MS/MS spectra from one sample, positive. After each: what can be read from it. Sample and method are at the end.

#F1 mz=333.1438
96.0443:12 = C5H6NO+
136.0758:21 = C8H10NO+
148.0755:22 = C9H10NO+
174.0913:48 = C11H12NO+
188.0704:21 = C11H10NO2+
190.0865:18 = C11H12NO2+
191.0812:92 = C10H11N2O2+
192.0877:13 = C7H14NO5+
212.0922:12 = C10H14NO4+
215.1176:37 = C13H15N2O+
216.1019:43 = C13H14NO2+
231.1125:26 = C13H15N2O2+
255.1122:100 = C15H15N2O2+ (C2H6O3 lost)
256.1161:19
269.1278:16 = C16H17N2O2+ (CH2O2 + H2O lost)
301.1173:35 = C16H17N2O4+ (CH4O lost)
315.1330:24 = C17H19N2O4+ (H2O lost)
333.1435:51 = C17H21N2O5+ precursor
Assignment: C17H21N2O5+; most likely C17H20N2O5 as [M+H]+. No structure assigned. Eluted at 2.8 min.

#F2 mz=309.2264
57.0343:7 = C3H5O+
58.0658:6
59.0495:100 = C3H7O+
85.0283:21
117.0910:17 = C6H13O2+
156.0125:5
286.9195:12
Assignment: Tentative: PPG (5) (C15H32O6, [M+H]+), C(OC(C)CO)C(C)OCC(C)OCC(C)OCC(C)O, or a close isomer. Class: Organic oxygen compounds > Organooxygen compounds. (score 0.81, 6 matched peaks). Eluted at 2.9 min.

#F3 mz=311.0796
92.0493:24 = C6H6N+
108.0442:47 = C6H6NO+
109.0476:5
155.0688:7
156.0112:77 = C6H6NO2S+
156.0765:100 = C6H10N3O2+
157.0146:11
157.0805:12
158.0064:9
218.0226:13 = C6H8N3O4S+ (C6H7N lost)
230.0791:4
245.1026:22 = C12H13N4O2+ (H2O2S lost)
246.1059:6
311.0795:96 = C12H15N4O4S+ precursor
Assignment: [M+H]+ of Sulfadimethoxine (C12H14N4O4S); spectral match. COc1cc(NS(=O)(=O)c2ccc(N)cc2)nc(OC)n1 Alternative with the same formula: Sulfadoxine (COc1ncnc(NS(=O)(=O)c2ccc(N)cc2)c1OC). Class: Benzenoids > Benzene and substituted derivatives. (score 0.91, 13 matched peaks). Eluted at 3.0 min.

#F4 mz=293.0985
86.0599:8 = C4H8NO+
88.0400:5 = C3H6NO2+
114.0561:6
132.0655:65 = C5H10NO3+
133.0688:6
160.0602:100 = C6H10NO4+ from *CCN(CC(=O)O)CC(=O)O
161.0638:7
293.1020:11
Assignment: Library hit: EDTA; C10H16N2O8; [M+H]+; O=C(O)CN(CCN(CC(=O)O)CC(=O)O)CC(=O)O. (Organic acids and derivatives > Carboxylic acids and derivatives). Eluted at 3.0 min.

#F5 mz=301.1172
58.0655:62 = C3H8N+
140.1434:24
213.1052:8
226.0734:9
227.1181:9 = C14H15N2O+ (C2H2O3 lost)
240.0887:10
241.0735:4
241.0967:88 = C14H13N2O2+ (C2H4O2 lost)
242.0998:15
255.1122:50 = C15H15N2O2+ (CH2O2 lost)
256.1153:10
283.1067:100 = C16H15N2O3+ (H2O lost)
284.1099:21
301.1162:12 = C16H17N2O4+ precursor
Assignment: C16H17N2O4+; most likely C16H16N2O4 as [M+H]+. No structure assigned. Eluted at 3.0 min.

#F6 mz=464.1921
112.0768:5
137.0599:14 = C8H9O2+
203.0703:83 = C12H11O3+
204.0735:10
288.1288:4 = C9H22NO9+
288.1585:100 = C17H22NO3+
289.1620:23
464.1914:10 = C23H30NO9+ precursor
Assignment: C23H30NO9+; most likely C23H29NO9 as [M+H]+. No structure assigned. Likely class: Organooxygen compounds. Eluted at 3.1 min.
Candidates for C23H29NO9 [M+H]+, with the chance of each: COc1cc(C=CC=CC(=O)N2CCCCC2)ccc1OC1OC(C(=O)O)C(O)C(O)C1O (in silico) (0.21) | COc1ccc(C=CC=CC(=O)N2CCCCC2)cc1OC1OC(C(=O)O)C(O)C(O)C1O (in silico) (0.03) | not listed (0.76)

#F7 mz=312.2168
60.0814:8 = C3H10N+
81.0704:4 = C6H9+
85.0284:100 = C4H5O2+
109.1023:11
123.1181:9
151.1137:9
253.1436:14 = C14H21O4+ (C3H9N lost)
268.0994:4
312.2158:36 = C17H30NO4+ precursor
Assignment: Lipid: CAR 10:2 (C17H29NO4, [M+H]+). Double-bond position and branching are not determined. Eluted at 3.2 min.

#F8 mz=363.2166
97.0647:26 = C6H9O+
109.0646:15 = C7H9O+
121.0648:89 = C8H9O+
123.0805:15 = C8H11O+
135.0806:10 = C9H11O+
143.0856:10 = C11H11+
145.1013:11 = C11H13+
147.1169:13 = C11H15+
187.1144:11
241.1621:10
267.1733:20 = C19H23O+ (C2H8O4 lost)
268.1824:11
269.1930:16
297.1841:11 = C20H25O2+ (CH6O3 lost)
309.1839:24 = C21H25O2+ (3 H2O lost)
327.1948:29 = C21H27O3+ (2 H2O lost)
345.2059:12 = C21H29O4+ (H2O lost)
363.2161:100 = C21H31O5+ precursor
Assignment: [M+H]+ of Hydrocortisone (C21H30O5); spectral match. C1CC(=O)C=C2CCC3C(C(O)CC4(C)C3CCC4(O)C(=O)CO)C12C. Eluted at 3.2 min.

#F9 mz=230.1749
69.0706:11 = C5H9+
83.0863:10 = C6H11+
87.0441:25 = C4H7O2+
107.0863:6 = C8H11+
109.1021:14 = C8H13+
111.0815:11
119.0860:7 = C9H11+
121.1026:29
137.0963:42 = C9H13O+ (C3H11NO2 lost)
149.1324:33 = C11H17+ (CH7NO3 lost)
166.1609:13
172.0990:14
177.1271:37 = C12H17O+ (2 H2O + NH3 lost)
195.1381:100 = C12H19O2+ (H2O + NH3 lost)
196.1439:17
212.1643:86 = C12H22NO2+ (H2O lost)
213.1512:10
213.1715:14
Assignment: Composition C12H24NO3+; not identified further. Eluted at 3.3 min.

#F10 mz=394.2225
135.0804:43 = C9H11O+
136.0838:5
209.1171:100 = C12H17O3+
210.1204:14
Assignment: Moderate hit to Bisphenol A bis(2,3-dihydroxypropyl) ether, CC(C)(c1ccc(OCC(O)CO)cc1)c1ccc(OCC(O)CO)cc1; C21H28O6 as [M+NH4]+. The formula is firmer than the structure. Eluted at 3.3 min.

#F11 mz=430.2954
59.0498:13 = C3H7O+
76.0393:100 = C2H6NO2+
81.0703:15 = C6H9+
83.0498:11 = C5H7O+
85.0651:12 = C5H9O+
89.0595:53
123.1178:12 = C9H15+
133.0873:35
133.1023:12
158.0825:17
159.1183:14
173.1347:13
213.1666:15
285.0232:17
319.2457:12
337.2540:14 = C24H33O+ (C2H7NO3 lost)
412.2904:34
430.2992:13 = C26H40NO4+ precursor
Assignment: Composition C26H40NO4+; not identified further. Eluted at 3.4 min.

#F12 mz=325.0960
57.0705:6 = C4H9+
59.0498:5 = C3H7O+
92.0502:19 = C6H6N+
108.0443:44 = C6H6NO+
109.1015:4 = C8H13+
123.0426:7
142.0613:37 = C5H8N3O2+
156.0113:100 = C6H6NO2S+
157.0151:6
168.9418:4
170.0947:50
231.0898:5
297.0682:10
325.0954:96 = C13H17N4O4S+ precursor
Assignment: C13H17N4O4S+; most likely C13H16N4O4S as [M+H]+. No structure assigned. Likely class: Benzene and substituted derivatives. Eluted at 3.4 min.
Candidates for C13H16N4O4S [M+H]+, with the chance of each: CCOc1nc(NS(=O)(=O)c2ccc(N)cc2)cc(OC)n1 (in silico) (0.09) | CCOc1cc(NS(=O)(=O)c2ccc(N)cc2)nc(OC)n1 (in silico) (0.05) | CCOc1cc(OC)nc(NS(=O)(=O)c2ccc(N)cc2)n1 (in silico) (0.03) | not listed (0.83)

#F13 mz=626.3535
76.0394:36 = C2H6NO2+
81.0705:7 = C6H9+
93.0708:5 = C7H9+
95.0861:6 = C7H11+
121.1019:5 = C9H13+
133.1024:5
147.1186:12
149.1339:11
158.0831:15
159.1174:10 = C12H15+
161.1335:10
175.1502:14
201.1661:13
215.1807:9 = C16H23+
321.2616:19 = C17H37O5+
339.2671:28 = C24H35O+
414.3000:100 = C26H40NO3+
415.3103:22 = C26H41NO3+•
Assignment: C32H52NO11+; most likely C32H51NO11 as [M+H]+. No structure assigned. Likely class: Steroids and steroid derivatives. Eluted at 3.4 min.
Candidates for C32H51NO11 [M+H]+, with the chance of each: Glycochenodeoxycholic acid 3-glucuronide, CC(CCC(=O)NCC(=O)O)C1CCC2C3C(O)CC4CC(OC5OC(C(=O)O)C(O)C(O)C5O)CCC4(C)C3CCC12C (0.17) | CC(CCC(=O)NCC(=O)O)C1CCC2C3CCC4CC(OC5OC(C(=O)O)C(O)C(O)C5O)CCC4(C)C3CC(O)C12C (in silico) (0.12) | not listed (0.71)

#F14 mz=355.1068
168.0776:5 = C7H10N3O2+
184.0758:5
186.0686:4 = C7H12N3OS+
200.0820:7 = C11H10N3O+
242.0952:5 = C10H16N3O2S+
243.0914:16 = C9H15N4O2S+
244.0952:24 = C12H12N4O2+•
257.1026:22 = C13H13N4O2+ (CH6O3S lost)
259.1179:98 = C13H15N4O2+ (CH4O3S lost)
260.1224:20
274.1451:8
305.0687:100 = C13H13N4O3S+ (CH6O2 lost)
306.0717:24
323.0850:9
Assignment: C14H19N4O5S+; most likely C14H18N4O5S as [M+H]+. No structure assigned. Eluted at 3.4 min.

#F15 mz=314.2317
60.0816:8 = C3H10N+
69.0706:5 = C5H9+
85.0284:100 = C4H5O2+
86.0322:4
153.1290:6
232.9310:5
241.1001:5
255.1165:7
255.1582:15 = C14H23O4+ (C3H9N lost)
268.1001:6
314.2313:41 = C17H32NO4+ precursor
Assignment: CAR 10:1, C17H31NO4, [M+H]+; acylcarnitine by its class-specific fragments. Eluted at 3.4 min.

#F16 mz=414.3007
76.0394:100 = C2H6NO2+
81.0698:24 = C6H9+
107.0856:31 = C8H11+
119.0856:20 = C9H11+
121.1025:20
133.1013:22 = C10H13+
135.1169:29 = C10H15+
147.1168:29 = C11H15+
149.1324:23 = C11H17+
158.0810:40 = C7H12NO3+
161.1323:30 = C12H17+
175.1482:36 = C13H19+
201.1669:29
215.1788:24 = C16H23+
321.2571:49 = C24H33+ (C2H7NO3 lost)
339.2677:58 = C24H35O+ (C2H5NO2 lost)
340.2715:22
414.2990:95 = C26H40NO3+ precursor
Assignment: Composition C26H40NO3+; not identified further. Likely class: Steroids and steroid derivatives. Eluted at 3.5 min.

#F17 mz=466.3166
76.0394:45 = C2H6NO2+
121.1018:10 = C9H13+
133.1022:12
158.0831:24
159.1181:12
199.1511:10
209.1326:55 = C16H17+
211.1507:13
213.1650:10 = C16H21+
227.1431:41 = C16H19O+
319.2410:64 = C24H31+
320.2466:12
337.2517:100 = C24H33O+
338.2613:29
371.2672:12
412.2844:79 = C26H38NO3+ (3 H2O lost)
413.2949:38
430.3031:28
Assignment: Tentative: glycocholic acid (C26H43NO6, [M+H]+), CC(CCC(=O)NCC(=O)O)C1CCC2C3C(O)CC4CC(O)CCC4(C)C3CC(O)C12C, or a close isomer. Belongs to Lipids and lipid-like molecules / Steroids and steroid derivatives. Eluted at 3.5 min.

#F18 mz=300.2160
57.0706:6 = C4H9+
100.0757:12 = C5H10NO+
123.1182:7
128.0706:100 = C6H10NO2+
129.0748:5
142.0861:21 = C7H12NO2+
188.0916:48 = C8H14NO4+
254.2143:9
287.1304:5
300.2158:37 = C16H30NO4+ precursor
Assignment: C16H30NO4+; most likely C16H29NO4 as [M+H]+. No structure assigned. Likely class: Carboxylic acids and derivatives. Eluted at 3.6 min.
Candidates for C16H29NO4 [M+H]+, with the chance of each: 4-(2-ethylhexoxy)-4-oxo-2-pyrrolidin-1-ylbutanoic acid, CCCCC(CC)COC(=O)CC(C(=O)O)N1CCCC1 (0.22) | CCCCC(CC)COC(=O)CCN1CCCC1C(=O)O (in silico) (0.08) | not listed (0.70)

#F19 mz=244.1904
81.0699:10 = C6H9+
83.0855:9 = C6H11+
95.0854:8 = C7H11+
97.1011:6 = C7H13+
107.0854:7 = C8H11+
121.1012:7 = C9H13+
163.1478:14 = C12H19+ (CH7NO3 lost)
173.1325:5 = C13H17+ (H9NO3 lost)
180.1746:31 = C12H22N+ (CH2O2 + H2O lost)
181.1611:6
181.1804:5
198.1854:6 = C12H24NO+ (CH2O2 lost)
208.1696:5 = C13H22NO+ (2 H2O lost)
226.1799:100 = C13H24NO2+ (H2O lost)
227.1832:20
Assignment: C13H26NO3+; most likely C13H25NO3 as [M+H]+. No structure assigned. Eluted at 3.6 min.
Candidates for C13H25NO3 [M+H]+, with the chance of each: 13-amino-13-oxotridecanoic acid, NC(=O)CCCCCCCCCCCC(=O)O (in silico) (0.21) | not listed (0.79)

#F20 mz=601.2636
285.1273:10 = C21H17O+
299.1379:100 = C17H19N2O3+
300.1426:30
301.1581:10 = C22H21O+
303.1382:12 = C21H19O2+
Assignment: C33H37N4O7+; most likely C33H36N4O7 as [M+H]+. No structure assigned. Likely class: Tetrapyrroles and derivatives. Eluted at 3.7 min.

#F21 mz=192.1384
100.0756:6 = C5H10NO+ (C7H8 lost)
107.9597:6
119.0492:100 = C8H7O+ (C4H11N lost)
120.0526:9
135.0444:4
192.1383:80 = C12H18NO+ precursor
Assignment: Composition C12H18NO+; not identified further. Likely class: Benzene and substituted derivatives. Eluted at 3.8 min.

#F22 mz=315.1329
60.0812:11 = C3H10N+
85.0284:100 = C4H5O2+
136.0758:6 = C8H10NO+
155.1427:5
174.0912:4 = C11H12NO+
243.1123:5 = C14H15N2O2+ (C3H4O2 lost)
257.1743:9
315.1327:60 = C17H19N2O4+ precursor
Assignment: Composition C17H19N2O4+; not identified further. Eluted at 3.8 min.

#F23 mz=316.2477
60.0811:12 = C3H10N+
85.0284:100 = C4H5O2+
86.0317:5
155.1429:5 = C10H19O+
257.1740:9 = C14H25O4+ (C3H9N lost)
316.2473:42 = C17H34NO4+ precursor
Assignment: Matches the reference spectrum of CAR 10:0: C17H33NO4, ion [M+H]+. Class: acylcarnitine. Eluted at 3.8 min.

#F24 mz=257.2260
81.0698:10 = C6H9+
83.0854:8 = C6H11+
93.0699:6 = C7H9+
95.0854:13 = C7H11+
105.0699:6 = C8H9+
107.0855:7 = C8H11+
109.1012:11 = C8H13+
121.1011:16 = C9H13+
123.1181:4
133.1013:5 = C10H13+
135.1167:12 = C10H15+
147.1167:29 = C11H15+
148.1222:4
149.1324:10 = C11H17+
161.1322:27 = C12H17+ (C7H12 lost)
175.1480:16 = C13H19+ (C6H10 lost)
201.1667:5
257.2256:100 = C19H29+ precursor
Assignment: Composition C19H29+; not identified further. Likely class: Steroids and steroid derivatives. Eluted at 3.8 min.
Candidates, with the chance of each: Androstane-3,17-diol, CC12CCC3C(CCC4CC(O)CCC43C)C1CCC2O as [M+H-2H2O]+ (0.15) | CC12CCCC1C1CC=C3CC(O)CCC3(C)C1CC2 as [M+H-H2O]+ (0.09) | CC12CCCC=C1CCC1C2CCC2(C)C(O)CCC12 as [M+H-H2O]+ (0.09) | not listed (0.67)

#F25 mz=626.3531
76.0394:40 = C2H6NO2+
121.1012:7 = C9H13+
135.1171:9 = C10H15+
147.1170:7 = C11H15+
149.1326:7 = C11H17+
158.0810:13 = C7H12NO3+
161.1324:9 = C12H17+
175.1480:11 = C13H19+
177.1279:6 = C12H17O+
201.1638:17 = C15H21+
215.1792:13 = C16H23+
321.2567:17 = C24H33+
339.2676:25 = C24H35O+
340.2715:6
414.3000:100 = C26H40NO3+
415.3035:34
432.3105:22 = C26H42NO4+
433.3147:8
Assignment: C32H52NO11+; most likely C32H51NO11 as [M+H]+. No structure assigned. Eluted at 3.9 min.
Candidates for C32H51NO11 [M+H]+, with the chance of each: Glycochenodeoxycholic acid 3-glucuronide, CC(CCC(=O)NCC(=O)O)C1CCC2C3C(O)CC4CC(OC5OC(C(=O)O)C(O)C(O)C5O)CCC4(C)C3CCC12C (0.17) | CC(CCC(=O)NCC(=O)O)C1CCC2C3CCC4CC(OC5OC(C(=O)O)C(O)C(O)C5O)CCC4(C)C3CC(O)C12C (in silico) (0.12) | not listed (0.71)

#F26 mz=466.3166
76.0394:48 = C2H6NO2+
81.0705:15 = C6H9+
158.0830:18
159.1185:8
199.1508:15
209.1355:31
211.1500:14
213.1665:17
225.1646:10 = C17H21+
227.1422:23 = C16H19O+
319.2413:34 = C24H31+
337.2516:63 = C24H33O+
338.2560:24
339.2725:8
412.2842:100 = C26H38NO3+ (3 H2O lost)
413.2898:34
414.2994:41
430.3023:18
Assignment: Level 3: C26H43NO6 | [M+H]+ | glycocholic acid or isomer | CC(CCC(=O)NCC(=O)O)C1CCC2C3C(O)CC4CC(O)CCC4(C)C3CC(O)C12C. Eluted at 3.9 min.

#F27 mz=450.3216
76.0394:72 = C2H6NO2+
81.0699:15 = C6H9+
107.0854:14 = C8H11+
135.1168:18 = C10H15+
147.1165:18 = C11H15+
149.1325:18 = C11H17+
158.0810:33 = C7H12NO3+ from *C(C)CCC(=O)NCC(=O)O
161.1323:23 = C12H17+
175.1481:25 = C13H19+
177.1273:14 = C12H17O+
189.1637:14 = C14H21+
201.1639:32 = C15H21+
215.1795:23 = C16H23+
321.2572:36 = C24H33+
339.2678:46 = C24H35O+
340.2710:16
414.3000:100 = C26H40NO3+ (2 H2O lost)
415.3036:35
Assignment: C26H43NO5, seen as [M+H]+. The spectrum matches Glycoursodeoxycholic acid, C1(O)CCC2(C)C(C1)CC(O)C1C2CCC2(C)C(C(C)CCC(=O)NCC(=O)O)CCC12 (MSI level 2). (Lipids and lipid-like molecules / Steroids and steroid derivatives). Eluted at 3.9 min.

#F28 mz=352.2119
70.0653:100 = C4H8N+
71.0686:5
109.1023:4
116.0706:32 = C5H10NO2+
195.1381:14 = C12H19O2+
306.2051:77 = C18H28NO3+ (CH2O2 lost)
307.2082:18
334.2001:10 = C19H28NO4+ (H2O lost)
352.2104:10 = C19H30NO5+ precursor
Assignment: C19H30NO5+; most likely C19H29NO5 as [M+H]+. No structure assigned. Eluted at 3.9 min.

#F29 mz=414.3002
76.0394:96 = C2H6NO2+
81.0700:31 = C6H9+
95.0863:26 = C7H11+
107.0853:29 = C8H11+
119.0858:22 = C9H11+
121.1013:22 = C9H13+
135.1167:25 = C10H15+
147.1168:24 = C11H15+
149.1328:23 = C11H17+
158.0811:39 = C7H12NO3+
159.1188:21
161.1323:33 = C12H17+
175.1478:27 = C13H19+
201.1637:52 = C15H21+
215.1792:47 = C16H23+
321.2568:41 = C24H33+ (C2H7NO3 lost)
339.2673:57 = C24H35O+ (C2H5NO2 lost)
414.3001:100 = C26H40NO3+ precursor
Assignment: Composition C26H40NO3+; not identified further. Likely class: Steroids and steroid derivatives. Possibly formed in the source. Eluted at 3.9 min.

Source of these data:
Source: Homo sapiens
Acquired on: Q Exactive
Preparation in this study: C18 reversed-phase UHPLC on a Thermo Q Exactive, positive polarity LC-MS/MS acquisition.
Material: blood plasma
Method: C18 RP-UHPLC, positive mode, Q Exactive
Data set: ONR HumanStudy
Tags: Sleep
